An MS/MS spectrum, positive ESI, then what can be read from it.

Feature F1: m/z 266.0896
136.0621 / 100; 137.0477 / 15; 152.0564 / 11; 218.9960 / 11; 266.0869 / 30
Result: C10H12N5O4+; most likely C10H11N5O4 as [M+H]+. No structure assigned. Estimated probability 0.96. Retention 31 s.
Candidates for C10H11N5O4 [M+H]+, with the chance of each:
  5'-dehydroadenosine, Nc1ncnc2c1ncn2C1OC(C=O)C(O)C1O 0.20
  Adenosine dialdehyde, Nc1ncnc2c1ncn2C(C=O)OC(C=O)CO 0.12
  5-(6-aminopurin-9-yl)-3-hydroxyoxolane-2-carboxylic acid, Nc1ncnc2c1ncn2C1CC(O)C(C(=O)O)O1 0.03
  not listed 0.65

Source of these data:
Source: Homo sapiens
Acquired on: maXis
Study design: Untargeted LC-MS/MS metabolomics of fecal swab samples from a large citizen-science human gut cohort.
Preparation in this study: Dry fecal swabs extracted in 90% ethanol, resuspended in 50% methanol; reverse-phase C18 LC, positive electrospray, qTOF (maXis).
Clinical group: unhealthy (not otherwise specified)
Material: feces
Extract: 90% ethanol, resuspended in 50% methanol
Study: AmericanGut3K dataset
